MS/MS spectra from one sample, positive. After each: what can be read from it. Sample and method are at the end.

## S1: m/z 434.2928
57.071 7 C4H9+
71.086 5 C5H11+
74.007 6 C2H4NS+
79.034 4
83.086 7 C6H11+
89.006 13 C3H5OS+
95.086 6 C7H11+
96.089 4
104.115 4
107.016 6 C3H7O2S+
114.005 4
114.037 8 C5H8NS+
118.856 5
120.011 35 C3H6NO2S+
122.027 45 C3H8NO2S+
132.048 17 C5H10NOS+
133.032 6 C5H9O2S+
160.043 16 C6H10NO2S+
161.026 6 C6H9O3S+
178.053 14 C6H12NO3S+
179.037 100 C6H11O4S+
196.064 57 C6H14NO4S+
261.091 5
313.275 11 C19H37O3+
326.268 24
358.241 42 C19H36NO3S+
Call: Ion C22H44NO5S+, likely [M+H]+ of C22H43NO5S; structure open. Class: Carboxylic acids and derivatives. tR 6.8 min.
Possible structures for C22H43NO5S [M+H]+ (probability): 0.50 CCCCCCCCCCCCCCCC(=O)NC(CSCC(O)CO)C(=O)O | 0.09 CCCCCCCCCCCCCCCC(=O)NC(CSC(CO)CO)C(=O)O | 0.41 not listed

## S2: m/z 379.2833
95.086 6 C7H11+
123.044 100 C7H7O2+
124.047 4
163.075 4 C10H11O2+
321.211 5
339.220 12
357.231 12
361.273 42 C23H37O3+
Call: Ion C23H39O4+, likely [M+H]+ of C23H38O4; structure open. tR 6.9 min.

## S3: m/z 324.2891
62.061 100 C2H8NO+
67.055 7 C5H7+
69.071 4 C5H9+
81.070 11 C6H9+
95.086 10 C7H11+
109.101 5 C8H13+
324.291 13 precursor
Call: [M+H]+ of NAE 18:2, C20H37NO2. tR 6.9 min.

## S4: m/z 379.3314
86.060 13 C4H8NO+
100.076 12 C5H10NO+
115.087 100 C5H11N2O+
284.198 6
379.332 49 precursor
Call: The ion is C23H43N2O2+. tR 7.2 min.

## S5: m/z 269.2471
55.055 31 C4H7+
57.071 55 C4H9+
67.055 21 C5H7+
69.071 87 C5H9+
71.086 30 C5H11+
79.055 11 C6H7+
81.071 58 C6H9+
83.086 90 C6H11+
85.102 16 C6H13+
93.070 25 C7H9+
95.086 58 C7H11+
97.065 21 C6H9O+
97.102 70 C7H13+
107.086 31 C8H11+
109.101 34 C8H13+
111.081 22 C7H11O+
111.117 22 C8H15+
121.101 48 C9H13+
123.117 31 C9H15+
125.096 20 C8H13O+
135.117 63 C10H15+
137.132 15 C10H17+
139.112 11 C9H15O+
149.132 64
163.148 32
177.164 10
219.211 100 C16H27+
237.221 54 C16H29O+
Call: The ion is C17H33O2+. Class: Fatty Acyls. tR 7.2 min.
Possible structures for C17H34O3 [M+H-H2O]+ (probability): 0.07 methyl 7-hydroxyhexadecanoate, CCCCCCCCCC(O)CCCCCC(=O)OC | 0.07 methyl 10-hydroxyhexadecanoate, CCCCCCC(O)CCCCCCCCC(=O)OC | 0.06 methyl 8-hydroxyhexadecanoate, CCCCCCCCC(O)CCCCCCC(=O)OC | 0.05 methyl 6-hydroxyhexadecanoate, CCCCCCCCCCC(O)CCCCC(=O)OC | 0.03 methyl 9-hydroxyhexadecanoate, CCCCCCCC(O)CCCCCCCC(=O)OC | 0.72 not listed

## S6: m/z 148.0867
64.928 4
66.034 8 C4H4N+
80.050 1 C5H6N+
105.954 1
106.065 1 C7H8N+
107.061 19 C6H7N2+
121.076 2 C7H9N2+
123.964 16
124.076 1
124.968 5
125.071 1
130.028 2
148.087 100 precursor
Call: The ion is C8H10N3+. tR 11.8 min.

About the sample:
Sample origin: Rattus norvegicus
MS platform: Q Exactive
Study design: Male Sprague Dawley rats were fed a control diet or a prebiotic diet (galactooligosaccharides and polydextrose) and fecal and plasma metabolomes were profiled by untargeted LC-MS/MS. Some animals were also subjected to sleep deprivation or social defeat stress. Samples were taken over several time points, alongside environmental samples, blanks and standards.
Latitude and longitude as deposited: 42.06 N, 87.67 W
Time: time point 1
Extract: methanol-water methanol-water (1:1)
Method: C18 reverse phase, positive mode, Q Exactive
Material: feces
Strain: Sprague Dawley
Treatment: control diet
Data set: ONR Primary - Stool and Plasma
Accession: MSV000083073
